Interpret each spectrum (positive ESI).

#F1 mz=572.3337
DOMINANT (> 40 %): [146.9820 [C2H5NaO4P+]]
INTERMEDIATE (10–40 %): [86.0972 [C5H12N+]; 367.2856 [C22H39O4+]; 467.2558 [C23H41NaO6P+]; 513.2600 [C24H43NaO8P+]; 572.3337 [C27H52NNaO8P+ (precursor)]]
MINOR (≤ 10 %): [76.9854; 81.0705; 83.0863 [C6H11+]; 95.0860 [C7H11+]; 97.1016; 109.1017; 125.0001; 171.1894; 307.9218; 307.9531; 389.2678 [C22H38NaO4+]; 526.3306; 535.1882]
Interpretation: [M+Na]+ of PC 19:1, C27H52NO8P. RT 6.3 min.

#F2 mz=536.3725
DOMINANT (> 40 %): [104.1076 [C5H14NO+]; 184.0737 [C5H15NO4P+]]
INTERMEDIATE (10–40 %): [86.0972 [C5H12N+]; 536.3726 [C27H55NO7P+ (precursor)]]
MINOR (≤ 10 %): [125.0002 [C2H6O4P+]; 307.8858; 518.3615 [C27H53NO6P+]]
Interpretation: Level 3: LPC 19:1 | C27H54NO7P | [M+H]+. The chain is known only by its carbons and double bonds. RT 6.4 min.

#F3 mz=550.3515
DOMINANT (> 40 %): [184.0736 [C5H15NO4P+]]
INTERMEDIATE (10–40 %): [86.0972 [C5H12N+]; 550.3508 [C27H53NO8P+ (precursor)]]
MINOR (≤ 10 %): [125.0003 [C2H6O4P+]]
Interpretation: The ion is C27H53NO8P+. Class: Glycerophospholipids. RT 6.4 min.

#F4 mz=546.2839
DOMINANT (> 40 %): [361.2744 [C23H37O3+]]
INTERMEDIATE (10–40 %): [79.0550 [C6H7+]; 81.0706 [C6H9+]; 91.0550 [C7H7+]; 93.0705 [C7H9+]; 95.0862 [C7H11+]; 105.0705 [C8H9+]; 107.0862 [C8H11+]; 117.0701 [C9H9+]; 119.0860 [C9H11+]; 121.1016 [C9H13+]; 129.0552 [C6H9O3+]; 131.0855 [C10H11+]; 133.1015 [C10H13+]; 171.1174 [C13H15+]; 203.1800 [C15H23+]; 269.2277 [C20H29+]]
MINOR (≤ 10 %): [83.0862 [C6H11+]; 85.0656 [C5H9O+]; 88.0401 [C3H6NO2+]; 97.0656 [C6H9O+]; 98.9848 [H4O4P+]; 109.1015 [C8H13+]; 123.0809 [C8H11O+]; 129.0702 [C10H9+]; 135.1175 [C10H15+]; 143.0858 [C11H11+]; 145.1018 [C11H13+]; 147.1173 [C11H15+]; 157.1010 [C12H13+]; 159.1172 [C12H15+]; 161.1334 [C12H17+]; 175.1481 [C13H19+]; 189.1644 [C14H21+]; 307.9475; 307.9782]
Interpretation: The ion is C26H45NO9P+. Class: Glycerophospholipids. RT 6.7 min.

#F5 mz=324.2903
DOMINANT (> 40 %): [81.0706 [C6H9+]; 95.0862 [C7H11+]; 109.1018 [C8H13+]; 306.2793; 324.2903 [C20H38NO2+ (precursor)]]
INTERMEDIATE (10–40 %): [79.0550 [C6H7+]; 83.0863 [C6H11+]; 91.0548 [C7H7+]; 93.0706 [C7H9+]; 97.1019 [C7H13+]; 105.0705 [C8H9+]; 107.0863 [C8H11+]; 119.0861 [C9H11+]; 121.1016 [C9H13+]; 123.1174 [C9H15+]; 133.1016 [C10H13+]; 147.1168 [C11H15+]; 161.1329 [C12H17+]; 245.2278 [C18H29+]; 263.2378 [C18H31O+]; 307.2641 [C20H35O2+]]
MINOR (≤ 10 %): [91.0184; 97.0656 [C6H9O+]; 98.0606; 111.0815 [C7H11O+]; 111.1175 [C8H15+]; 130.0867 [C6H12NO2+]; 135.1173 [C10H15+]; 137.1329 [C10H17+]; 144.1022 [C7H14NO2+]; 149.1326 [C11H17+]; 163.1485 [C12H19+]; 175.1488 [C13H19+]; 307.9204; 307.9511; 312.3471]
Interpretation: The ion is C20H38NO2+. RT 7.0 min.

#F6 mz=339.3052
DOMINANT (> 40 %): [339.3051 [C25H39+ (precursor)]]
INTERMEDIATE (10–40 %): [81.0707 [C6H9+]; 93.0706 [C7H9+]; 95.0862 [C7H11+]; 105.0704 [C8H9+]; 107.0861 [C8H11+]; 109.1017 [C8H13+]; 119.0861 [C9H11+]; 121.1016 [C9H13+]; 123.1173 [C9H15+]; 133.1015 [C10H13+]; 135.1172 [C10H15+]; 145.1015 [C11H13+]; 147.1171 [C11H15+]; 149.1328 [C11H17+]; 159.1171 [C12H15+]; 161.1329 [C12H17+]; 163.1486 [C12H19+]; 173.1328 [C13H17+]; 175.1484 [C13H19+]; 187.1485 [C14H19+]; 201.1643 [C15H21+]; 215.1798 [C16H23+]; 229.1955 [C17H25+]; 283.2425 [C21H31+]]
MINOR (≤ 10 %): [83.0863 [C6H11+]; 131.0859 [C10H11+]; 137.1328 [C10H17+]; 177.1642 [C13H21+]; 189.1643 [C14H21+]; 203.1800 [C15H23+]; 213.1646 [C16H21+]; 241.1952; 243.2109 [C18H27+]; 257.2259; 269.2267 [C20H29+]]
Interpretation: Best ion formula, uncertain: C25H39+. RT 7.8 min.

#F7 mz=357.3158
DOMINANT (> 40 %): [81.0707 [C6H9+]; 95.0862 [C7H11+]; 107.0861 [C8H11+]; 109.1017 [C8H13+]; 121.1017 [C9H13+]; 135.1171 [C10H15+]; 149.1328 [C11H17+]; 339.3052 [C25H39+]; 357.3157 [C25H41O+ (precursor)]]
INTERMEDIATE (10–40 %): [79.0550 [C6H7+]; 83.0864 [C6H11+]; 93.0706 [C7H9+]; 97.1018 [C7H13+]; 105.0704 [C8H9+]; 119.0860 [C9H11+]; 123.1173 [C9H15+]; 133.1015 [C10H13+]; 137.1330 [C10H17+]; 145.1015 [C11H13+]; 147.1171 [C11H15+]; 159.1171 [C12H15+]; 161.1328 [C12H17+]; 163.1484 [C12H19+]; 173.1329 [C13H17+]; 175.1485 [C13H19+]; 177.1641 [C13H21+]; 187.1482 [C14H19+]; 189.1642 [C14H21+]; 201.1645 [C15H21+]; 203.1799 [C15H23+]; 215.1800 [C16H23+]; 217.1953 [C16H25+]; 229.1953 [C17H25+]; 243.2110 [C18H27+]]
MINOR (≤ 10 %): [131.0860 [C10H11+]; 257.2267 [C19H29+]]
Interpretation: The ion is C25H41O+. RT 7.9 min.

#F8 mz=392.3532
DOMINANT (> 40 %): [81.0706 [C6H9+]; 93.0705 [C7H9+]; 95.0862 [C7H11+]; 107.0861 [C8H11+]; 109.1017 [C8H13+]; 119.0860 [C9H11+]; 121.1016 [C9H13+]]
INTERMEDIATE (10–40 %): [79.0552 [C6H7+]; 91.0550 [C7H7+]; 105.0704 [C8H9+]; 123.1172 [C9H15+]; 131.0862 [C10H11+]; 133.1016 [C10H13+]; 135.1172 [C10H15+]; 145.1017 [C11H13+]; 147.1170 [C11H15+]; 149.0237; 149.1327 [C11H17+]; 159.1170 [C12H15+]; 161.1329 [C12H17+]; 163.1484 [C12H19+]; 173.1324 [C13H17+]; 175.1484 [C13H19+]; 177.1641 [C13H21+]; 187.1482 [C14H19+]; 189.1640 [C14H21+]; 201.1641 [C15H21+]; 203.1803 [C15H23+]; 215.1794]
MINOR (≤ 10 %): [83.0866 [C6H11+]; 97.1022 [C7H13+]; 137.1331 [C10H17+]; 199.1495 [C15H19+]; 213.1647 [C16H21+]; 217.1974; 229.1965]
Interpretation: The ion is C25H46NO2+. RT 7.9 min.

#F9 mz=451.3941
DOMINANT (> 40 %): [81.0707 [C6H9+]; 85.0655 [C5H9O+]; 95.0862 [C7H11+]; 107.0861 [C8H11+]; 109.1016 [C8H13+]; 121.1017 [C9H13+]; 451.3938 [C32H51O+ (precursor)]]
INTERMEDIATE (10–40 %): [79.0550 [C6H7+]; 93.0706 [C7H9+]; 105.0705 [C8H9+]; 119.0858 [C9H11+]; 123.1172 [C9H15+]; 131.0857 [C10H11+]; 133.1015 [C10H13+]; 135.1172 [C10H15+]; 145.1014 [C11H13+]; 147.1169 [C11H15+]; 149.1327 [C11H17+]; 159.1169 [C12H15+]; 161.1328 [C12H17+]; 163.1488 [C12H19+]; 173.1329 [C13H17+]; 175.1481 [C13H19+]; 185.1325 [C14H17+]; 187.1485 [C14H19+]; 189.1639 [C14H21+]; 199.1490 [C15H19+]; 201.1646 [C15H21+]; 203.1803 [C15H23+]; 213.1639 [C16H21+]; 215.1796 [C16H23+]; 227.1795; 229.1956 [C17H25+]; 255.2121 [C19H27+]; 283.2432 [C21H31+]; 351.3045]
Interpretation: The ion is C32H51O+. RT 8.1 min.

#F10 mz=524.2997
DOMINANT (> 40 %): [88.0400 [C3H6NO2+]; 339.2900 [C21H39O3+]]
INTERMEDIATE (10–40 %): [98.9847 [H4O4P+]; 106.0504 [C3H8NO3+]; 155.0108 [C3H8O5P+]; 265.2528]
MINOR (≤ 10 %): [79.0552; 81.0706 [C6H9+]; 83.0864; 93.0707 [C7H9+]; 95.0863; 97.1018; 107.0861; 109.1017 [C8H13+]; 111.1173; 121.1016 [C9H13+]; 123.1170; 135.1171; 173.0213 [C3H10O6P+]; 184.8898; 247.2413; 352.2859 [C21H38NO3+]; 419.2555]
Interpretation: C24H46NO9P, [M+H]+: LPS 18:1 or an isomer (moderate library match). (lysophosphatidylserine). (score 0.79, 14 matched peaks). RT 8.2 min.

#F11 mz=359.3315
DOMINANT (> 40 %): [81.0706 [C6H9+]; 95.0862 [C7H11+]; 107.0860 [C8H11+]; 109.1017 [C8H13+]; 121.1017 [C9H13+]; 135.1170 [C10H15+]; 149.1328 [C11H17+]; 217.1952 [C16H25+]; 359.3313 [C25H43O+ (precursor)]]
INTERMEDIATE (10–40 %): [79.0550 [C6H7+]; 83.0863 [C6H11+]; 85.0656 [C5H9O+]; 93.0705 [C7H9+]; 97.1019 [C7H13+]; 99.0810 [C6H11O+]; 105.0705 [C8H9+]; 119.0860 [C9H11+]; 123.1174 [C9H15+]; 133.1014 [C10H13+]; 137.1330 [C10H17+]; 147.1170 [C11H15+]; 161.1326 [C12H17+]; 163.1483 [C12H19+]; 175.1483 [C13H19+]; 177.1645 [C13H21+]; 189.1642 [C14H21+]; 191.1794; 203.1794; 231.2116 [C17H27+]]
MINOR (≤ 10 %): [127.1122 [C8H15O+]; 159.1172 [C12H15+]; 173.1328 [C13H17+]; 187.1482 [C14H19+]; 209.1903 [C14H25O+]; 235.2061 [C16H27O+]; 341.3201]
Interpretation: The ion is C25H43O+. RT 8.3 min.

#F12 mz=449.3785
DOMINANT (> 40 %): [81.0707 [C6H9+]; 85.0656 [C5H9O+]; 95.0862 [C7H11+]; 449.3786 [C32H49O+ (precursor)]]
INTERMEDIATE (10–40 %): [79.0549 [C6H7+]; 93.0706 [C7H9+]; 105.0704 [C8H9+]; 107.0861 [C8H11+]; 109.1018 [C8H13+]; 119.0860 [C9H11+]; 121.1016 [C9H13+]; 131.0859 [C10H11+]; 133.1015 [C10H13+]; 135.1172 [C10H15+]; 145.1015 [C11H13+]; 147.1170 [C11H15+]; 149.1328 [C11H17+]; 157.1016 [C12H13+]; 159.1172 [C12H15+]; 161.1328 [C12H17+]; 171.1171 [C13H15+]; 173.1327 [C13H17+]; 175.1486 [C13H19+]; 185.1329 [C14H17+]; 187.1484 [C14H19+]; 197.1327 [C15H17+]; 199.1485 [C15H19+]; 201.1643 [C15H21+]; 211.1483 [C16H19+]; 213.1643 [C16H21+]; 227.1799 [C17H23+]; 239.1800 [C18H23+]; 253.1954 [C19H25+]; 267.2108; 281.2265; 349.2893]
Interpretation: The ion is C32H49O+. This ion alone may not settle the call. RT 8.6 min.

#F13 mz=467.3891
DOMINANT (> 40 %): [81.0706 [C6H9+]; 85.0655 [C5H9O+]; 93.0705 [C7H9+]; 95.0862 [C7H11+]; 107.0861 [C8H11+]; 133.1015 [C10H13+]; 449.3788 [C32H49O+]]
INTERMEDIATE (10–40 %): [79.0550 [C6H7+]; 91.0548 [C7H7+]; 105.0705 [C8H9+]; 109.1017 [C8H13+]; 119.0860 [C9H11+]; 121.1017 [C9H13+]; 123.1173 [C9H15+]; 131.0859 [C10H11+]; 135.1172 [C10H15+]; 143.0858 [C11H11+]; 145.1014 [C11H13+]; 147.1171 [C11H15+]; 149.1328 [C11H17+]; 157.1016 [C12H13+]; 159.1171 [C12H15+]; 161.1327 [C12H17+]; 163.1484 [C12H19+]; 171.1168 [C13H15+]; 173.1330 [C13H17+]; 175.1484 [C13H19+]; 185.1329 [C14H17+]; 187.1483 [C14H19+]; 189.1640 [C14H21+]; 199.1485 [C15H19+]; 201.1641 [C15H21+]; 213.1643 [C16H21+]; 215.1800 [C16H23+]; 227.1800 [C17H23+]; 467.3892 [C32H51O2+ (precursor)]]
Interpretation: The ion is C32H51O2+. Class: Prenol lipids. RT 8.6 min.

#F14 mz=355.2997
DOMINANT (> 40 %): [81.0706 [C6H9+]; 93.0705 [C7H9+]; 95.0862 [C7H11+]; 107.0861 [C8H11+]; 109.1018 [C8H13+]; 121.1016 [C9H13+]; 135.1172 [C10H15+]; 147.1171 [C11H15+]; 149.1328 [C11H17+]; 163.1484 [C12H19+]; 189.1643 [C14H21+]; 355.3001 [C25H39O+ (precursor)]]
INTERMEDIATE (10–40 %): [79.0550 [C6H7+]; 91.0546 [C7H7+]; 97.0654 [C6H9O+]; 105.0704 [C8H9+]; 119.0861 [C9H11+]; 123.1172 [C9H15+]; 131.0858 [C10H11+]; 133.1015 [C10H13+]; 145.1015 [C11H13+]; 159.1168 [C12H15+]; 161.1329 [C12H17+]; 173.1332 [C13H17+]; 175.1484 [C13H19+]; 177.1639 [C13H21+]; 187.1480; 191.1797 [C14H23+]; 201.1647 [C15H21+]; 203.1796 [C15H23+]; 213.1642 [C16H21+]; 215.1796 [C16H23+]; 217.1950; 227.1799 [C17H23+]; 229.1954 [C17H25+]; 337.2890]
Interpretation: The ion is C25H39O+. RT 8.6 min.

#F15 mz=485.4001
DOMINANT (> 40 %): [81.0707 [C6H9+]; 85.0655 [C5H9O+]; 93.0706 [C7H9+]; 95.0862 [C7H11+]; 107.0861 [C8H11+]; 109.1016 [C8H13+]; 121.1017 [C9H13+]]
INTERMEDIATE (10–40 %): [79.0550 [C6H7+]; 91.0553 [C7H7+]; 97.1020 [C7H13+]; 105.0705 [C8H9+]; 119.0862 [C9H11+]; 123.1175 [C9H15+]; 131.0862 [C10H11+]; 133.1015 [C10H13+]; 135.1173 [C10H15+]; 143.0860 [C11H11+]; 145.1014 [C11H13+]; 147.1175 [C11H15+]; 149.1328 [C11H17+]; 157.1017 [C12H13+]; 159.1171 [C12H15+]; 161.1333 [C12H17+]; 163.1481 [C12H19+]; 169.1019 [C13H13+]; 171.1174 [C13H15+]; 173.1332 [C13H17+]; 175.1491 [C13H19+]; 185.1331 [C14H17+]; 187.1488 [C14H19+]; 189.1645 [C14H21+]; 199.1490 [C15H19+]; 201.1653 [C15H21+]; 213.1642 [C16H21+]; 215.1801 [C16H23+]; 449.3790 [C32H49O+]]
Interpretation: C32H53O3+; most likely C32H52O3 as [M+H]+. No structure assigned. RT 8.6 min.
Candidates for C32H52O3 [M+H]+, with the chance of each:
C=C1CC2(CCC(CCC3(O)CCCC(O)C3)C2)C2OC2(C)CCC2C1CC2(C)C1CCCCC1, p=26%
none of these, p=74%

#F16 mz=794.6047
DOMINANT (> 40 %): [86.0971 [C5H12N+]; 146.9820 [C2H5NaO4P+]; 184.0737; 735.5315 [C41H77NaO7P+]]
INTERMEDIATE (10–40 %): [85.1017 [C6H13+]; 589.5566; 611.5350; 794.6072 [C44H86NNaO7P+ (precursor)]]
MINOR (≤ 10 %): [95.9574; 124.9996; 308.0530; 463.9884; 510.5334]
Interpretation: The ion is C44H86NNaO7P+. Class: Glycerophospholipids. RT 9.3 min.

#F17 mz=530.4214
DOMINANT (> 40 %): [81.0706 [C6H9+]; 93.0705 [C7H9+]; 95.0862 [C7H11+]; 107.0861 [C8H11+]; 121.1016 [C9H13+]]
INTERMEDIATE (10–40 %): [79.0550 [C6H7+]; 91.0549 [C7H7+]; 105.0704 [C8H9+]; 109.1017 [C8H13+]; 119.0859 [C9H11+]; 123.1173 [C9H15+]; 131.0857 [C10H11+]; 133.1015 [C10H13+]; 135.1171 [C10H15+]; 145.1015 [C11H13+]; 147.1170 [C11H15+]; 149.1329 [C11H17+]; 157.1016 [C12H13+]; 159.1170 [C12H15+]; 161.1327 [C12H17+]; 163.1485 [C12H19+]; 171.1171 [C13H15+]; 173.1329 [C13H17+]; 175.1484 [C13H19+]; 185.1327 [C14H17+]; 187.1487 [C14H19+]; 199.1484 [C15H19+]; 213.1639 [C16H21+]]
MINOR (≤ 10 %): [83.0862 [C6H11+]; 143.0859 [C11H11+]; 189.1640 [C14H21+]; 197.1324; 201.1638 [C15H21+]; 211.1483 [C16H19+]; 227.1801 [C17H23+]; 253.1960 [C19H25+]]
Interpretation: The ion is C33H56NO4+. RT 9.7 min.

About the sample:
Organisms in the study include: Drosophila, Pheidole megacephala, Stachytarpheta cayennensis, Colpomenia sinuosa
MS platform: Q Exactive
Preparation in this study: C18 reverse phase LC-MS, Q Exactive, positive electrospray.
Sample metadata: method: C18 reverse phase, positive mode, Q Exactive; latitude and longitude as deposited: 21.62 N, 158.01 W; extract: methanol-water (4:1); material: insect
Project: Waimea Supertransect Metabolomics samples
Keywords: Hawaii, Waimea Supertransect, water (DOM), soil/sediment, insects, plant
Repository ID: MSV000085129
